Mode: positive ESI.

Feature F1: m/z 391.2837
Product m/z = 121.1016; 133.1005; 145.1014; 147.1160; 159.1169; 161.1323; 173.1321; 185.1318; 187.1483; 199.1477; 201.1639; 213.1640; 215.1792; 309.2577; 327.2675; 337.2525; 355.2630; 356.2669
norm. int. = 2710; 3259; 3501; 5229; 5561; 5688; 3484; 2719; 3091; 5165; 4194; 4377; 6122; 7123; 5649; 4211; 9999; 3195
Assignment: [M+H]+, C24H38O4, CC(CCC(=O)O)C1CCC2C3CCC4CC(O)CCC4(C)C3CC(=O)C12C, 12-Ketolithocholic acid [level 2]. Retention time: 5.5 min.
Assigned peaks: 121.1016 C9H13+; 133.1005 C10H13+; 145.1014 C11H13+; 147.1160 C11H15+; 159.1169 C12H15+; 161.1323 C12H17+; 173.1321 C13H17+; 185.1318 C14H17+; 187.1483 C14H19+; 199.1477 C15H19+ (C9H20O4 lost); 201.1639 C15H21+ (C9H18O4 lost); 213.1640 C16H21+ (C8H18O4 lost); 215.1792 C16H23+ (C8H16O4 lost); 309.2577 C23H33+ (CH6O4 lost); 327.2675 C23H35O+ (CH2O2 + H2O lost); 337.2525 C24H33O+ (3 H2O lost); 355.2630 C24H35O2+ (2 H2O lost)

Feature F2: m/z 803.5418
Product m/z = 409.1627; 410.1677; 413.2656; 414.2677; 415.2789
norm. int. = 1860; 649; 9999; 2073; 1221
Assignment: The ion is C48H76NaO8+. Retention time: 5.5 min.
Assigned peaks: 413.2656 C24H38NaO4+

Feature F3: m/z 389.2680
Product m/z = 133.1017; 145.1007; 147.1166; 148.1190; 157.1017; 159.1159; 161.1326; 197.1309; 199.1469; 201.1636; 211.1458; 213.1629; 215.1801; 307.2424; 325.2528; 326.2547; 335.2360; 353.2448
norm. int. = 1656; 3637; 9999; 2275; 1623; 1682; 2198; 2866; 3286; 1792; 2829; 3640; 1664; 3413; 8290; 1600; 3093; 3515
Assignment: The ion is C24H37O4+. Retention time: 5.7 min.
Assigned peaks: 133.1017 C10H13+; 145.1007 C11H13+; 147.1166 C11H15+; 157.1017 C12H13+; 159.1159 C12H15+; 161.1326 C12H17+; 199.1469 C15H19+ (C9H18O4 lost); 201.1636 C15H21+ (C9H16O4 lost); 213.1629 C16H21+ (C8H16O4 lost); 307.2424 C23H31+ (CH6O4 lost); 325.2528 C23H33O+ (CH2O2 + H2O lost); 335.2360 C24H31O+ (3 H2O lost)

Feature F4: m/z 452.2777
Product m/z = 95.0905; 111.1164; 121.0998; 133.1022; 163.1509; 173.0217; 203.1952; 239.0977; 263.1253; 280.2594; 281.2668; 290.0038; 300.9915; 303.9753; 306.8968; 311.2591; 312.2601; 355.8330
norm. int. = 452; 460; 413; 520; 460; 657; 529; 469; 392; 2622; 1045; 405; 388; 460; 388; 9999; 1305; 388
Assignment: lysophosphatidylethanolamine; LPE 16:1; C21H42NO7P; [M+H]+. Retention time: 6.0 min.
Assigned peaks: 111.1164 C8H15+

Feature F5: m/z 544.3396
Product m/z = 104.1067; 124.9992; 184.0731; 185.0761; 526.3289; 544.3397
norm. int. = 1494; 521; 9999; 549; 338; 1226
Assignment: Level 3: LPC 20:4 | C28H50NO7P | [M+H]+. Retention time: 6.3 min.
Assigned peaks: 104.1067 C5H14NO+; 124.9992 C2H6O4P+; 184.0731 C5H15NO4P+; 544.3397 C28H51NO7P+ (precursor)

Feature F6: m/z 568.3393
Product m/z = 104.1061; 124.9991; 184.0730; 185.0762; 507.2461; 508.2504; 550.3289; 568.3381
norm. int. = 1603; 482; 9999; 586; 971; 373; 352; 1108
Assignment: [M+H]+ of LPC 22:6, C30H50NO7P (rule-based lipid annotation). Retention time: 6.3 min.
Assigned peaks: 104.1061 C5H14NO+; 124.9991 C2H6O4P+; 184.0730 C5H15NO4P+; 568.3381 C30H51NO7P+ (precursor)

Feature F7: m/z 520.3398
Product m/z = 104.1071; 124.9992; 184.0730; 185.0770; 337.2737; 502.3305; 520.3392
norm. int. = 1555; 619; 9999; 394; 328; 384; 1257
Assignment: [M+H]+ of LPC 18:2, C26H50NO7P (rule-based lipid annotation). Retention time: 6.3 min.
Assigned peaks: 104.1071 C5H14NO+; 124.9992 C2H6O4P+; 184.0730 C5H15NO4P+; 520.3392 C26H51NO7P+ (precursor)

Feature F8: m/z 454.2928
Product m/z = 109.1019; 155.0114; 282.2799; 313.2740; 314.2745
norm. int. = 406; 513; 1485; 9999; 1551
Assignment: lysophosphatidylethanolamine; LPE 16:0; C21H44NO7P; [M+H]+. Branching and the place of the chain on the backbone are not determined. Retention time: 6.4 min.
Assigned peaks: 109.1019 C8H13+; 313.2740 C19H37O3+ (C2H8NO4P lost)

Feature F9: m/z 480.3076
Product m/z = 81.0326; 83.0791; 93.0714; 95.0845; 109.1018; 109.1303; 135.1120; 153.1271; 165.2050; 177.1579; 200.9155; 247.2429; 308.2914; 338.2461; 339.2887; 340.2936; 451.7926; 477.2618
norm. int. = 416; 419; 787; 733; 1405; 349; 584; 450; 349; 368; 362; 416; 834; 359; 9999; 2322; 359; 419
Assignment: LPE 18:1, C23H46NO7P, [M+H]+; lysophosphatidylethanolamine by its class-specific fragments. Retention time: 6.5 min.
Assigned peaks: 81.0326 C5H5O+; 95.0845 C7H11+; 109.1018 C8H13+; 153.1271 C10H17O+; 339.2887 C21H39O3+ (C2H8NO4P lost)

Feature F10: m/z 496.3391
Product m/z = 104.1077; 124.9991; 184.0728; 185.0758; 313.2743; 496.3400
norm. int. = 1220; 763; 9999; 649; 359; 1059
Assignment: lysophosphatidylcholine; LPC 16:0; C24H50NO7P; [M+H]+. Retention time: 6.6 min.
Assigned peaks: 104.1077 C5H14NO+; 124.9991 C2H6O4P+; 184.0728 C5H15NO4P+; 496.3400 C24H51NO7P+ (precursor)

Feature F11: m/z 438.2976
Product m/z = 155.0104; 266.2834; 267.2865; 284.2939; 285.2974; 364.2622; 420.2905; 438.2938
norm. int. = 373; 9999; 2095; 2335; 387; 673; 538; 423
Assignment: C21H45NO6P+; most likely C21H44NO6P as [M+H]+. No structure assigned. Likely class: Glycerophospholipids. Retention time: 6.6 min.
Assigned peaks: 266.2834 C18H36N+ (C3H9O6P lost); 284.2939 C18H38NO+ (C3H7O5P lost); 438.2938 C21H45NO6P+ (precursor)

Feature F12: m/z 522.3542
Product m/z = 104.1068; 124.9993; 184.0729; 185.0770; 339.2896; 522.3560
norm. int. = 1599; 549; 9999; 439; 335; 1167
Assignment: Lipid: LPC 18:1 (C26H52NO7P, [M+H]+). Retention time: 6.7 min.
Assigned peaks: 104.1068 C5H14NO+; 124.9993 C2H6O4P+; 184.0729 C5H15NO4P+; 522.3560 C26H53NO7P+ (precursor)

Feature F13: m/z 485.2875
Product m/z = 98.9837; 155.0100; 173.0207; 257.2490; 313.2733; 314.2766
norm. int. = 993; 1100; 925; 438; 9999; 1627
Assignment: [M+H]+ of C22H45O9P. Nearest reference: LPG 16:0; the fit is partial. Retention time: 6.7 min.
Assigned peaks: 155.0100 C3H8O5P+; 173.0207 C3H10O6P+; 313.2733 C19H37O3+ (C3H9O6P lost)

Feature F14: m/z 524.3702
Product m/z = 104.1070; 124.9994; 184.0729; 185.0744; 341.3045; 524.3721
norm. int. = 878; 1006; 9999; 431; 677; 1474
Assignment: LPC 18:0, C26H54NO7P, [M+H]+; lysophosphatidylcholine by its class-specific fragments. The spectrum gives chain length, not branching or attachment site. Retention time: 7.2 min.
Assigned peaks: 104.1070 C5H14NO+; 124.9994 C2H6O4P+; 184.0729 C5H15NO4P+; 341.3045 C21H41O3+ (C5H14NO4P lost); 524.3721 C26H55NO7P+ (precursor)

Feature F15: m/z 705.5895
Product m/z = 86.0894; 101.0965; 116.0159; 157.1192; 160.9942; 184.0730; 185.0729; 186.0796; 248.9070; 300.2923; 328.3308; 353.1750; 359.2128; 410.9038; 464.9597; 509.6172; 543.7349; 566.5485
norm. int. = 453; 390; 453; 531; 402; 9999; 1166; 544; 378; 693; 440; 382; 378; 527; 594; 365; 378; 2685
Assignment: [M+H]+ of SM 34:0;O2, C39H81N2O6P (rule-based lipid annotation). Retention time: 8.8 min.
Assigned peaks: 184.0730 C5H15NO4P+; 566.5485 C36H72NO3+ (C3H10NO3P lost)

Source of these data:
Organism or sample type: Mus musculus
Instrument: impact
Material: caecum tissue
Method: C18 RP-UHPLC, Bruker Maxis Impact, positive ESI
Health: healthy
Extract: methanol-water (1:1)
Title: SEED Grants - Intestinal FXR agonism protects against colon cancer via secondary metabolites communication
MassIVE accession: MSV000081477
